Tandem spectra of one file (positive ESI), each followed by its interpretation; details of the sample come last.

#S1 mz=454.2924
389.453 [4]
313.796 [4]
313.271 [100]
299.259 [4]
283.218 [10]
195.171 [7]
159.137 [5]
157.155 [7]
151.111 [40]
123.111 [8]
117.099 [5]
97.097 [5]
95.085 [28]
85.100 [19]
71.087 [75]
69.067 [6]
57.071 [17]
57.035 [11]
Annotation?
Fragments are those of a lysophosphatidylethanolamine. Mass fits LPE 16:0, C21H44NO7P, as [M+H]+. Retention 26.1 min.
Assigned peaks: 57.035 C3H5O+ | 57.071 C4H9+ | 71.087 C5H11+ | 85.100 C6H13+ | 95.085 C7H11+ | 151.111 C10H15O+ | 159.137 C9H19O2+ | 313.271 C19H37O3+

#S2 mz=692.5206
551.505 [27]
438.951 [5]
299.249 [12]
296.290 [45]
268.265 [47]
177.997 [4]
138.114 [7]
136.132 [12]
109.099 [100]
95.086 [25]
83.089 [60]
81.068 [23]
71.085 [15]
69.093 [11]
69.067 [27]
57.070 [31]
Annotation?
Ion C37H75NO8P+, likely [M+H]+ of C37H74NO8P; structure open. Retention 26.2 min.
Assigned peaks: 57.070 C4H9+ | 71.085 C5H11+ | 81.068 C6H9+ | 95.086 C7H11+ | 109.099 C8H13+ | 268.265 C17H34NO+ | 551.505 C35H67O4+

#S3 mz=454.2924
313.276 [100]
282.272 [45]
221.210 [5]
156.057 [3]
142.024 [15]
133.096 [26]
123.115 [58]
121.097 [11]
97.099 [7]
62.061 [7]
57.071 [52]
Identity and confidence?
[M+H]+ of LPE 16:0, C21H44NO7P (rule-based lipid annotation). Branching and the place of the chain on the backbone are not determined. Retention 26.3 min.
Assigned peaks: 57.071 C4H9+ | 62.061 C2H8NO+ | 142.024 C2H9NO4P+ | 313.276 C19H37O3+

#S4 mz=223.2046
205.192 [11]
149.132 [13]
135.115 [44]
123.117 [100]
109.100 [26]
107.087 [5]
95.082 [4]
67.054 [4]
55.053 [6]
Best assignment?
Ion C15H27O+, likely [M+H]+ of C15H26O; structure open. Retention 26.5 min.
Assigned peaks: 55.053 C4H7+ | 107.087 C8H11+ | 109.100 C8H13+ | 123.117 C9H15+ | 135.115 C10H15+ loss of C5H12O | 149.132 C11H17+ loss of C4H10O

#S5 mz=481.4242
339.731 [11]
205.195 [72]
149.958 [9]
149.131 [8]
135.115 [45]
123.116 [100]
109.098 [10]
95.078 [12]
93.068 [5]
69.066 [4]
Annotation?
Composition C30H57O4+; not identified further. Retention 26.5 min.
Assigned peaks: 93.068 C7H9+ | 123.116 C9H15+ | 135.115 C10H15+ | 149.131 C11H17+ | 205.195 C15H25+
Ranked candidates for C15H28O2 [2M+H]+: CC(C)(O)C1CCC2(C)CCCC(C)(O)C2C1: 8% | 4-[2-(4-hydroxycyclohexyl)propan-2-yl]cyclohexan-1-ol, CC(C)(C1CCC(O)CC1)C1CCC(O)CC1: 6% | other: 86%

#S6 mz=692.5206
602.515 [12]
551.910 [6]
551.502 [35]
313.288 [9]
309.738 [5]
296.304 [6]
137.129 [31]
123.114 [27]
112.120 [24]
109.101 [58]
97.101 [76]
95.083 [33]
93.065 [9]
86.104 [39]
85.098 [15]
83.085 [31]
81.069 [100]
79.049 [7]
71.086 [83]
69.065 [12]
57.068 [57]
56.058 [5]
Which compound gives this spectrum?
Fragments are those of a phosphatidylethanolamine. Mass fits PE 32:0, C37H74NO8P, as [M+H]+. Retention 26.6 min.
Assigned peaks: 57.068 C4H9+ | 71.086 C5H11+ | 81.069 C6H9+ | 83.085 C6H11+ | 97.101 C7H13+ | 109.101 C8H13+ | 313.288 C23H37+ | 551.502 C35H67O4+

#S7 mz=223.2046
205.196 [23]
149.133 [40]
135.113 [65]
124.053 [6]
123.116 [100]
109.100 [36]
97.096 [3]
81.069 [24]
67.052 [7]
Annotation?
Ion C15H27O+, likely [M+H]+ of C15H26O; structure open. Retention 26.6 min.
Assigned peaks: 67.052 C5H7+ | 81.069 C6H9+ | 109.100 C8H13+ | 123.116 C9H15+ | 149.133 C11H17+ loss of C4H10O | 205.196 C15H25+ loss of H2O

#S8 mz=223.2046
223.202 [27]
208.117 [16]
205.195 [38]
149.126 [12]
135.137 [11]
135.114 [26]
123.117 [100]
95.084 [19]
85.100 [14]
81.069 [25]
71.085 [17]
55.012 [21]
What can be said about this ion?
Ion formula probably C15H27O+. Retention 26.7 min.
Assigned peaks: 71.085 C5H11+ | 81.069 C6H9+ | 85.100 C6H13+ | 95.084 C7H11+ | 123.117 C9H15+ | 205.195 C15H25+ loss of H2O

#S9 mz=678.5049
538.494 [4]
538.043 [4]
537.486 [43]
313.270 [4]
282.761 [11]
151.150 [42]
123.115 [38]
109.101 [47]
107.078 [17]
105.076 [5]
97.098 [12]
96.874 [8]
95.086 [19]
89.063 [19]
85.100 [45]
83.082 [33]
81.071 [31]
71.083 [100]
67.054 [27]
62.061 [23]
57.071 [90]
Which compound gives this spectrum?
PE 31:0, C36H72NO8P, [M+H]+; phosphatidylethanolamine by its class-specific fragments. Only the total of carbons and double bonds is known. Retention 26.7 min.
Assigned peaks: 57.071 C4H9+ | 62.061 C2H8NO+ | 67.054 C5H7+ | 81.071 C6H9+ | 85.100 C6H13+ | 95.086 C7H11+ | 109.101 C8H13+ | 123.115 C9H15+ | 151.150 C11H19+ | 537.486 C34H65O4+

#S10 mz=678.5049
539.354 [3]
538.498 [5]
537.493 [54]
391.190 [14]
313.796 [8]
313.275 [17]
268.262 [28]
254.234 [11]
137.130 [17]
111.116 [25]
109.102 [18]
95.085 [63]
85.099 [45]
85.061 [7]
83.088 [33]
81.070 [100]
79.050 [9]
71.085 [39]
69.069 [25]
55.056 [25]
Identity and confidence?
phosphatidylethanolamine; PE 31:0; C36H72NO8P; [M+H]+. Retention 26.8 min.
Assigned peaks: 69.069 C5H9+ | 71.085 C5H11+ | 81.070 C6H9+ | 95.085 C7H11+ | 109.102 C8H13+ | 111.116 C8H15+ | 268.262 C17H34NO+ | 313.275 C19H37O3+ | 537.493 C34H65O4+

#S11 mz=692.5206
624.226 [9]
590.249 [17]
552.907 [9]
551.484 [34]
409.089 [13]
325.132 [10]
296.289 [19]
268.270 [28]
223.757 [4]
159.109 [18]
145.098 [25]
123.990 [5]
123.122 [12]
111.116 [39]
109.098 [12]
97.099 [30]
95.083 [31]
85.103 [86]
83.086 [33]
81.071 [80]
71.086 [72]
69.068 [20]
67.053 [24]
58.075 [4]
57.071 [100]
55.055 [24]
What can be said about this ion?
Composition C37H75NO8P+; not identified further. Retention 26.8 min.
Assigned peaks: 55.055 C4H7+ | 57.071 C4H9+ | 67.053 C5H7+ | 69.068 C5H9+ | 71.086 C5H11+ | 81.071 C6H9+ | 83.086 C6H11+ | 85.103 C6H13+ | 111.116 C8H15+ | 551.484 C31H68O5P+

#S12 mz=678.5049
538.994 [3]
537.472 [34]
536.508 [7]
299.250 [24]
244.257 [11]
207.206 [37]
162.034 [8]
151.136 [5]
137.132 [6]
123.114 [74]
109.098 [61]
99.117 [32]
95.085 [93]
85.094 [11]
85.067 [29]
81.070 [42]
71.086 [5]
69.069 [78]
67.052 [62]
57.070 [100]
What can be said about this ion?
Composition C36H73NO8P+; not identified further. Class: Glycerophospholipids. Retention 27.0 min.
Assigned peaks: 57.070 C4H9+ | 69.069 C5H9+ | 71.086 C5H11+ | 81.070 C6H9+ | 95.085 C7H11+ | 99.117 C7H15+ | 137.132 C10H17+

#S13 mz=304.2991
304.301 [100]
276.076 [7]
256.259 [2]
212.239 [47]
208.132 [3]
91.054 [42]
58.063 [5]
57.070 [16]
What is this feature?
Benzododecinium, CCCCCCCCCCCC[N+](C)(C)Cc1ccccc1 or a close isomer (C21H38N, [M]+). Class: Benzene and substituted derivatives. Retention 27.0 min.
Assigned peaks: 57.070 C4H9+ | 91.054 C7H7+ | 212.239 C14H30N+ loss of C7H8 | 304.301 C21H38N+ (precursor)
Ranked candidates for C21H38N [M]+: Benzododecinium, CCCCCCCCCCCC[N+](C)(C)Cc1ccccc1: 92% | other: 8%

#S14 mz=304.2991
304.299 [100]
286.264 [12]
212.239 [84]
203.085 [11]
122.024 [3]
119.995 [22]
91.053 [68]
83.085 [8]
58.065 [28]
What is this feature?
Benzododecinium, CCCCCCCCCCCC[N+](C)(C)Cc1ccccc1 or a close isomer (C21H38N, [M]+). Retention 27.3 min.
Assigned peaks: 58.065 C3H8N+ | 83.085 C6H11+ | 91.053 C7H7+ | 212.239 C14H30N+ loss of C7H8 | 304.299 C21H38N+ (precursor)
Ranked candidates for C21H38N [M]+: Benzododecinium, CCCCCCCCCCCC[N+](C)(C)Cc1ccccc1: 93% | other: 7%

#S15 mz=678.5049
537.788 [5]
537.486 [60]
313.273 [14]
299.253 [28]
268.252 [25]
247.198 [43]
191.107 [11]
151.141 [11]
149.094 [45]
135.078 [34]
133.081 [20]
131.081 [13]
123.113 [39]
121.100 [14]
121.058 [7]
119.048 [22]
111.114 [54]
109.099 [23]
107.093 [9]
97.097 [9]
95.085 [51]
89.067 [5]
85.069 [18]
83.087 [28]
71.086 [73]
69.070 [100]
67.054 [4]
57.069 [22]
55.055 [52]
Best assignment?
[M+H]+ of PE 31:0, C36H72NO8P (rule-based lipid annotation). Retention 27.4 min.
Assigned peaks: 55.055 C4H7+ | 57.069 C4H9+ | 69.070 C5H9+ | 71.086 C5H11+ | 83.087 C6H11+ | 95.085 C7H11+ | 109.099 C8H13+ | 119.048 C8H7O+ | 121.100 C9H13+ | 149.094 C10H13O+ | 191.107 C12H15O2+ | 313.273 C19H37O3+ | 537.486 C34H65O4+

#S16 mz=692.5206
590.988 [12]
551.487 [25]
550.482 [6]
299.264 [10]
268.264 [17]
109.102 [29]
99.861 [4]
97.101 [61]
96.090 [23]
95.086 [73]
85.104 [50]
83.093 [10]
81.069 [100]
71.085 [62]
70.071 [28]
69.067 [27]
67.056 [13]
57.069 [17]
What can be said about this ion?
Ion C37H75NO8P+, likely [M+H]+ of C37H74NO8P; structure open. Retention 27.5 min.
Assigned peaks: 57.069 C4H9+ | 67.056 C5H7+ | 71.085 C5H11+ | 81.069 C6H9+ | 95.086 C7H11+ | 97.101 C7H13+ | 109.102 C8H13+ | 268.264 C17H34NO+ | 550.482 C34H64NO4+

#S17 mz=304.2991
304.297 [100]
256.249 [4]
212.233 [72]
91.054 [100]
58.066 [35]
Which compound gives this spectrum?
Benzododecinium, CCCCCCCCCCCC[N+](C)(C)Cc1ccccc1 or a close isomer (C21H38N, [M]+). Retention 27.6 min.
Assigned peaks: 58.066 C3H8N+ | 91.054 C7H7+ | 304.297 C21H38N+ (precursor)
Ranked candidates for C21H38N [M]+: Benzododecinium, CCCCCCCCCCCC[N+](C)(C)Cc1ccccc1: 97% | other: 3%

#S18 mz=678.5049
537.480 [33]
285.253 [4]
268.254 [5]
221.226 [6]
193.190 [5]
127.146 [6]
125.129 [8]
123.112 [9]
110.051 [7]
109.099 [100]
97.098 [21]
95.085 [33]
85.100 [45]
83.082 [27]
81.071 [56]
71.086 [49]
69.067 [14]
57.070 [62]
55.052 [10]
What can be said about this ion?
phosphatidylethanolamine; PE 31:0; C36H72NO8P; [M+H]+. Only the total of carbons and double bonds is known. Retention 27.6 min.
Assigned peaks: 55.052 C4H7+ | 57.070 C4H9+ | 71.086 C5H11+ | 81.071 C6H9+ | 85.100 C6H13+ | 95.085 C7H11+ | 109.099 C8H13+ | 221.226 C16H29+

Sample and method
Source: Streptomyces sp.
Acquired on: 6530A Q-TOF LC/MS
Latitude and longitude as deposited: 26.59 N, 102.03 W
Title: Mexican Actinobacterial Isolates
Repository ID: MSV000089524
